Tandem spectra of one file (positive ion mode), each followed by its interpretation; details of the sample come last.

Scan(title="S1", precursor_mz=732.5472, charge="1+", peakList={57.071: (12, "C4H9+"), 59.050: (100, "C3H7O+"), 89.060: (21, "C4H9O2+"), 103.076: (14, "C5H11O2+"), 115.112: (15, "C7H15O+"), 133.086: (7, "C6H13O3+"), 147.102: (6, "C7H15O3+"), 159.138: (12, "C9H19O2+"), 173.154: (17, "C10H21O2+"), 732.547: (18, "C36H78NO13+ precursor")})
Annotation: Likely formula C36H74O13 ([M+NH4]+, ion C36H78NO13+). Likely class: Organooxygen compounds. It comes off at 158 s.

Scan(title="S2", precursor_mz=317.2687, charge="1+", peakList={60.045: 31, 69.071: (100, "C5H9+"), 81.071: (89, "C6H9+"), 95.086: (24, "C7H11+"), 99.081: (34, "C6H11O+"), 109.102: (66, "C8H13+"), 127.112: (31, "C8H15O+"), 137.133: (23, "C10H17+"), 145.122: (38, "C8H17O2+"), 298.275: 28})
Annotation: The ion is C18H37O4+. It comes off at 163 s.

Scan(title="S3", precursor_mz=664.4647, charge="1+", peakList={57.071: (33, "C4H9+"), 59.050: (26, "C3H7O+"), 87.045: (17, "C4H7O2+"), 89.060: (100, "C4H9O2+"), 121.065: (17, "C8H9O+"), 133.086: (47, "C6H13O3+"), 233.190: (16, "C16H25O+"), 277.216: 17, 647.437: (20, "C34H63O11+"), 664.463: (49, "C34H66NO11+ precursor")})
Annotation: Likely formula C34H62O11 ([M+NH4]+, ion C34H66NO11+). It comes off at 164 s.
Candidates for C34H62O11 [M+NH4]+, with the chance of each: Oxtoxynol-10, CC(C)(C)CC(C)(C)c1ccc(OCCOCCOCCOCCOCCOCCOCCOCCOCCOCCO)cc1: 0.48; CCCCCCCCc1ccc(OCCOCCOCCOCCOCCOCCOCCOCCOCCOCCO)cc1: 0.10; something else: 0.42

Scan(title="S4", precursor_mz=422.3267, charge="1+", peakList={60.082: (19, "C3H10N+"), 67.055: (16, "C5H7+"), 81.071: (20, "C6H9+"), 85.029: (100, "C4H5O2+"), 92.019: 5, 95.086: (21, "C7H11+"), 109.102: (12, "C8H13+"), 123.117: (4, "C9H15+"), 144.102: (5, "C7H14NO2+"), 422.327: (99, "C25H44NO4+ precursor")})
Annotation: The ion is C25H44NO4+. Likely class: Fatty Acyls. It comes off at 164 s.

Scan(title="S5", precursor_mz=468.3089, charge="1+", peakList={60.082: (5, "C3H10N+"), 71.086: 2, 86.097: (22, "C5H12N+"), 104.107: (49, "C5H14NO+"), 125.000: (10, "C2H6O4P+"), 184.073: (100, "C5H15NO4P+"), 185.077: 2, 285.242: 2, 450.298: (5, "C22H45NO6P+"), 468.309: (37, "C22H47NO7P+ precursor")})
Annotation: LPC 14:0, C22H46NO7P, [M+H]+; lysophosphatidylcholine by its class-specific fragments. Branching and the place of the chain on the backbone are not determined. It comes off at 165 s.

Scan(title="S6", precursor_mz=644.4946, charge="1+", peakList={57.071: (16, "C4H9+"), 59.050: (100, "C3H7O+"), 87.081: (13, "C5H11O+"), 89.060: (18, "C4H9O2+"), 101.097: (18, "C6H13O+"), 103.076: (27, "C5H11O2+"), 115.112: (12, "C7H15O+"), 159.138: (46, "C9H19O2+"), 217.180: (16, "C12H25O3+"), 644.495: (25, "C32H70NO11+ precursor")})
Annotation: Likely formula C32H66O11 ([M+NH4]+, ion C32H70NO11+). Likely class: Organooxygen compounds. It comes off at 165 s.

Scan(title="S7", precursor_mz=440.3586, charge="1+", peakList={57.071: (11, "C4H9+"), 59.050: (100, "C3H7O+"), 85.029: (8, "C4H5O2+"), 115.112: (18, "C7H15O+"), 117.091: (10, "C6H13O2+"), 119.086: (6, "C9H11+"), 173.154: (30, "C10H21O2+"), 231.196: (4, "C13H27O3+"), 423.332: (26, "C22H47O7+"), 424.335: 3})
Annotation: Likely formula C22H46O7 ([M+NH4]+, ion C22H50NO7+). It comes off at 165 s.
Candidates for C22H46O7 [M+NH4]+, with the chance of each: CCCCOCC(C)OCC(C)OCC(C)OCC(C)OCC(C)OCC(C)O: 0.29; CCCCOC(C)COC(C)COC(C)COC(C)COC(C)COC(C)CO: 0.18; CC(C)COC(C)COC(C)COC(C)COC(C)COC(C)COC(C)CO: 0.04; something else: 0.49

Scan(title="S8", precursor_mz=544.3405, charge="1+", peakList={59.050: 2, 60.082: 4, 86.097: (17, "C5H12N+"), 104.107: 4, 125.000: (10, "C2H6O4P+"), 184.073: (100, "C5H15NO4P+"), 185.077: 3, 526.329: 1, 544.340: (12, "C28H51NO7P+ precursor")})
Annotation: lysophosphatidylcholine; LPC 20:4; C28H50NO7P; [M+H]+. Double-bond position and branching are not determined. It comes off at 165 s.

Scan(title="S9", precursor_mz=568.3403, charge="1+", peakList={60.082: (5, "C3H10N+"), 71.074: 1, 86.097: (24, "C5H12N+"), 104.107: (25, "C5H14NO+"), 125.000: (11, "C2H6O4P+"), 146.982: 1, 184.073: (100, "C5H15NO4P+"), 185.077: 2, 550.329: 2, 568.340: (22, "C30H51NO7P+ precursor")})
Annotation: lysophosphatidylcholine; LPC 22:6; C30H50NO7P; [M+H]+. It comes off at 166 s.

Scan(title="S10", precursor_mz=518.3248, charge="1+", peakList={60.082: (6, "C3H10N+"), 67.055: 1, 71.074: 1, 86.097: (23, "C5H12N+"), 104.107: (46, "C5H14NO+"), 125.000: (11, "C2H6O4P+"), 184.073: (100, "C5H15NO4P+"), 185.077: 2, 500.313: 4, 518.325: (33, "C26H49NO7P+ precursor")})
Annotation: LPC 18:3, C26H48NO7P, [M+H]+; lysophosphatidylcholine by its class-specific fragments. The chain is known only by its carbons and double bonds. It comes off at 166 s.

Scan(title="S11", precursor_mz=560.2988, charge="1+", peakList={67.055: (18, "C5H7+"), 79.055: (12, "C6H7+"), 81.071: (16, "C6H9+"), 91.055: (14, "C7H7+"), 93.070: (15, "C7H9+"), 95.086: (16, "C7H11+"), 102.055: (100, "C4H8NO2+"), 105.070: (13, "C8H9+"), 119.086: (16, "C9H11+"), 361.274: 76})
Annotation: Likely formula C27H46NO9P ([M+H]+, ion C27H47NO9P+). Likely class: Glycerophospholipids. It comes off at 167 s.

Scan(title="S12", precursor_mz=620.4373, charge="1+", peakList={57.071: (34, "C4H9+"), 87.045: (15, "C4H7O2+"), 89.060: (100, "C4H9O2+"), 121.065: (25, "C8H9O+"), 133.086: (51, "C6H13O3+"), 147.080: (14, "C10H11O+"), 233.190: (26, "C16H25O+"), 277.216: 26, 603.411: (37, "C32H59O10+"), 620.437: (62, "C32H62NO10+ precursor")})
Annotation: Likely formula C32H58O10 ([M+NH4]+, ion C32H62NO10+). It comes off at 167 s.
Candidates for C32H58O10 [M+NH4]+, with the chance of each: Igepal CA, CC(C)(C)CC(C)(C)c1ccc(OCCOCCOCCOCCOCCOCCOCCOCCOCCO)cc1: 0.48; CCCCCCCCc1ccc(OCCOCCOCCOCCOCCOCCOCCOCCOCCO)cc1: 0.10; something else: 0.42

Scan(title="S13", precursor_mz=361.2740, charge="1+", peakList={67.055: (49, "C5H7+"), 69.071: (21, "C5H9+"), 79.055: (35, "C6H7+"), 81.071: (47, "C6H9+"), 91.055: (42, "C7H7+"), 93.070: (43, "C7H9+"), 95.086: (36, "C7H11+"), 105.070: (31, "C8H9+"), 119.086: (33, "C9H11+"), 361.274: (100, "C23H37O3+ precursor")})
Annotation: The ion is C23H37O3+. May be an in-source fragment. It comes off at 168 s.

Scan(title="S14", precursor_mz=520.3408, charge="1+", peakList={60.082: 3, 86.097: (16, "C5H12N+"), 104.107: 4, 125.000: (8, "C2H6O4P+"), 184.073: (100, "C5H15NO4P+"), 185.077: 3, 520.340: (11, "C26H51NO7P+ precursor")})
Annotation: Level 3: LPC 18:2 | C26H50NO7P | [M+H]+. It comes off at 170 s.

Scan(title="S15", precursor_mz=322.0665, charge="1+", peakList={125.015: (5, "C7H6Cl+ chlorobenzyl"), 152.026: (29, "C8H7ClN+"), 154.041: 2, 155.026: (25, "C8H8ClO+"), 183.021: (27, "C9H8ClO2+ from *C(C(=O)OC)c1ccccc1Cl"), 184.053: (78, "C9H11ClNO+"), 185.056: 3, 212.047: (100, "C10H11ClNO2+"), 213.051: 4, 322.066: (62, "C16H17ClNO2S+ precursor")})
Annotation: Neutral formula C16H16ClNO2S ([M+H]+); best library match Clopidogrel, SMILES O(C)C(=O)C(c1ccccc1Cl)N1CCc2sccc2C1. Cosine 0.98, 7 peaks. It comes off at 172 s.

Scan(title="S16", precursor_mz=128.1072, charge="1+", peakList={70.066: (100, "C4H8N+"), 82.066: (8, "C5H8N+"), 83.086: (5, "C6H11+"), 84.081: (5, "C5H10N+"), 86.061: (4, "C4H8NO+"), 88.076: (6, "C4H10NO+"), 92.022: 10, 110.097: 2, 111.092: 4, 128.107: (70, "C7H14NO+ precursor")})
Annotation: The ion is C7H14NO+. It comes off at 173 s.

Scan(title="S17", precursor_mz=398.3267, charge="1+", peakList={60.082: (9, "C3H10N+"), 85.029: (100, "C4H5O2+"), 92.020: 4, 107.086: (6, "C8H11+"), 109.102: (5, "C8H13+"), 119.086: (19, "C9H11+"), 120.089: 4, 135.081: (4, "C9H11O+"), 144.102: 3, 398.327: (64, "C23H44NO4+ precursor")})
Annotation: Lipid: CAR 16:1 (C23H43NO4, [M+H]+). It comes off at 173 s.

Scan(title="S18", precursor_mz=490.2927, charge="1+", peakList={57.071: (15, "C4H9+"), 86.097: (20, "C5H12N+"), 89.060: 28, 104.107: (100, "C5H14NO+"), 121.065: 13, 146.982: (20, "C2H5NaO4P+"), 285.243: (12, "C17H33O3+"), 431.217: (56, "C19H37NaO7P+"), 472.336: 21, 490.291: (57, "C22H46NNaO7P+ precursor")})
Annotation: Level 3: C22H46NO7P | [M+Na]+ | LPC 14:0 or isomer. Class: lysophosphatidylcholine. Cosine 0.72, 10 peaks. It comes off at 176 s.

Scan(title="S19", precursor_mz=259.1904, charge="1+", peakList={55.055: 6, 57.071: 20, 83.050: (9, "C5H7O+"), 101.060: (66, "C5H9O2+ from *C(=O)OCCCC"), 111.044: (86, "C6H7O2+"), 129.055: (100, "C6H9O3+"), 147.065: (38, "C6H11O4+"), 185.117: (33, "C10H17O3+ from *C(=O)CCCCC(=O)OCCCC"), 203.128: (4, "C10H19O4+ from *OC(=O)CCCCC(=O)OCCCC"), 217.018: 5})
Annotation: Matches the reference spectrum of dibutyladipate. Formula C14H26O4, ion [M+H]+, structure CCCCOC(=O)CCCCC(=O)OCCCC. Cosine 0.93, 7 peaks. It comes off at 177 s.

Scan(title="S20", precursor_mz=285.1614, charge="1+", peakList={57.071: (20, "C4H9+"), 91.055: 3, 95.050: 11, 97.005: 2, 147.117: (5, "C11H15+"), 173.036: (100, "C7H10O3P+"), 174.039: 2, 229.099: (74, "C11H18O3P+"), 230.103: 4, 285.161: (3, "C15H26O3P+ precursor")})
Annotation: Likely formula C15H25O3P ([M+H]+, ion C15H26O3P+). Likely class: Benzene and substituted derivatives. It comes off at 177 s.
Candidates for C15H25O3P [M+H]+, with the chance of each: (2,4-ditert-butylphenoxy)-methylphosphinic acid, CC(C)(C)c1ccc(OP(C)(=O)O)c(C(C)(C)C)c1: 0.32; (2,4-ditert-butylphenyl) methyl hydrogen phosphite, COP(O)Oc1ccc(C(C)(C)C)cc1C(C)(C)C: 0.18; something else: 0.50

Scan(title="S21", precursor_mz=184.0734, charge="1+", peakList={60.082: (8, "C3H10N+"), 71.074: 2, 84.082: (3, "C5H10N+"), 86.097: (46, "C5H12N+"), 87.100: 1, 98.985: (4, "H4O4P+"), 104.107: 2, 125.000: (39, "C2H6O4P+"), 142.123: 1, 184.073: (100, "C5H15NO4P+ precursor")})
Annotation: The ion is C5H15NO4P+. It comes off at 181 s.

Scan(title="S22", precursor_mz=810.5571, charge="1+", peakList={57.071: (13, "C4H9+"), 59.050: (30, "C3H7O+"), 71.086: (29, "C5H11+"), 85.102: (17, "C6H13+"), 87.045: (26, "C4H7O2+"), 89.060: (100, "C4H9O2+"), 133.086: (48, "C6H13O3+"), 247.206: (17, "C17H27O+"), 291.233: (15, "C19H31O2+"), 810.557: (32, "C41H80NO14+ precursor")})
Annotation: Likely formula C41H76O14 ([M+NH4]+, ion C41H80NO14+). Likely class: Phenol ethers. It comes off at 182 s.
Candidates for C41H76O14 [M+NH4]+, with the chance of each: CCCCCCCCCc1ccc(OCCOCCOCCOCCOCCOCCOCCOCCOCCOCCOCCOCCOCCO)cc1: 0.46; CCCCCCC(C)(C)c1ccc(OCCOCCOCCOCCOCCOCCOCCOCCOCCOCCOCCOCCOCCO)cc1: 0.07; CCC(C)CCC(CC)c1ccc(OCCOCCOCCOCCOCCOCCOCCOCCOCCOCCOCCOCCOCCO)cc1: 0.05; CCCCCC(C)(CC)c1ccc(OCCOCCOCCOCCOCCOCCOCCOCCOCCOCCOCCOCCOCCO)cc1: 0.04; something else: 0.38

Scan(title="S23", precursor_mz=526.2928, charge="1+", peakList={62.061: (54, "C2H8NO+"), 67.055: (27, "C5H7+"), 79.055: (22, "C6H7+"), 81.071: (17, "C6H9+"), 91.055: (26, "C7H7+"), 93.070: (25, "C7H9+"), 119.086: (15, "C9H11+"), 385.274: 100, 508.283: (28, "C27H43NO6P+"), 526.289: (41, "C27H45NO7P+ precursor")})
Annotation: Fragments are those of a lysophosphatidylethanolamine. Mass fits LPE 22:6, C27H44NO7P, as [M+H]+. It comes off at 188 s.

Scan(title="S24", precursor_mz=233.1899, charge="1+", peakList={69.071: (10, "C5H9+"), 107.050: (45, "C7H7O+"), 111.117: 2, 121.065: (5, "C8H9O+"), 135.081: (100, "C9H11O+"), 136.084: 3, 149.096: (18, "C10H13O+"), 163.112: (63, "C11H15O+"), 177.127: (9, "C12H17O+"), 233.189: (6, "C16H25O+ precursor")})
Annotation: The ion is C16H25O+. It comes off at 189 s.
Candidates for C16H24O [M+H]+, with the chance of each: 6-ethoxy-1,1,4,4-tetramethyl-2,3-dihydronaphthalene, CCOc1ccc2c(c1)C(C)(C)CCC2(C)C: 0.06; 3-ethyl-5,5,8,8-tetramethyl-6,7-dihydronaphthalen-2-ol, CCc1cc2c(cc1O)C(C)(C)CCC2(C)C: 0.05; something else: 0.89

Scan(title="S25", precursor_mz=361.2739, charge="1+", peakList={67.055: (59, "C5H7+"), 79.055: (41, "C6H7+"), 81.071: (49, "C6H9+"), 91.055: (52, "C7H7+"), 93.070: (45, "C7H9+"), 95.086: (39, "C7H11+"), 105.070: (39, "C8H9+"), 119.086: (43, "C9H11+"), 133.101: (24, "C10H13+"), 361.274: (100, "C23H37O3+ precursor")})
Annotation: The ion is C23H37O3+. It comes off at 191 s.

Scan(title="S26", precursor_mz=424.3423, charge="1+", peakList={60.082: (14, "C3H10N+"), 69.071: (7, "C5H9+"), 81.070: 3, 83.086: (4, "C6H11+"), 85.029: (100, "C4H5O2+"), 95.086: 3, 97.102: 3, 109.101: 2, 144.102: 3, 424.342: (72, "C25H46NO4+ precursor")})
Annotation: The ion is C25H46NO4+. It comes off at 193 s.

Scan(title="S27", precursor_mz=1061.6552, charge="1+", peakList={81.070: 3, 86.097: (18, "C5H12N+"), 104.107: (100, "C5H14NO+"), 146.982: (20, "C2H5NaO4P+"), 337.274: (5, "C19H38NaO3+"), 483.248: 66, 484.252: 6, 542.322: 50, 543.325: 5, 1061.655: (43, "C52H100N2NaO14P2+ precursor")})
Annotation: The ion is C52H100N2NaO14P2+. Likely class: Glycerophospholipids. It comes off at 196 s.

Scan(title="S28", precursor_mz=634.4525, charge="1+", peakList={71.086: (37, "C5H11+ from *CCCCC"), 85.102: (22, "C6H13+ from *CCCCCC"), 87.045: (15, "C4H7O2+"), 89.060: (100, "C4H9O2+ from *CCOCCO"), 121.065: (23, "C8H9O+"), 133.086: (47, "C6H13O3+ from *CCOCCOCCO"), 247.206: (22, "C17H27O+ from *CCOc1ccc(CCCCCCCCC)cc1"), 291.232: 22, 617.426: 44, 634.452: (61, "C33H64NO10+ precursor")})
Annotation: Neutral formula C33H60O10 ([M+NH4]+); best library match Nonoxynol-9, SMILES CCCCCCCCCc1ccc(OCCOCCOCCOCCOCCOCCOCCOCCOCCO)cc1. Stereochemistry is not determined. It comes off at 198 s.

Scan(title="S29", precursor_mz=496.3405, charge="1+", peakList={60.082: 3, 86.097: (15, "C5H12N+"), 104.107: 3, 125.000: (9, "C2H6O4P+"), 184.073: (100, "C5H15NO4P+"), 185.077: 2, 478.330: 2, 496.340: (13, "C24H51NO7P+ precursor")})
Annotation: lysophosphatidylcholine; LPC 16:0; C24H50NO7P; [M+H]+. The spectrum gives chain length, not branching or attachment site. It comes off at 203 s.

Scan(title="S30", precursor_mz=207.1017, charge="1+", peakList={57.034: (6, "C3H5O+"), 84.960: 7, 92.019: 2, 92.025: 2, 105.070: (5, "C8H9+"), 107.086: (37, "C8H11+"), 133.065: (100, "C9H9O+"), 150.026: 2, 151.075: (17, "C9H11O2+"), 207.102: (56, "C12H15O3+ precursor")})
Annotation: The ion is C12H15O3+. It comes off at 205 s.

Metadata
Species: Homo sapiens
MS platform: Q-Exactive MS
Study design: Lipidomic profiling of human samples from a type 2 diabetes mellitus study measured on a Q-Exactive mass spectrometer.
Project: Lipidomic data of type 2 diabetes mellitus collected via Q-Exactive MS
Keywords: metabolomics
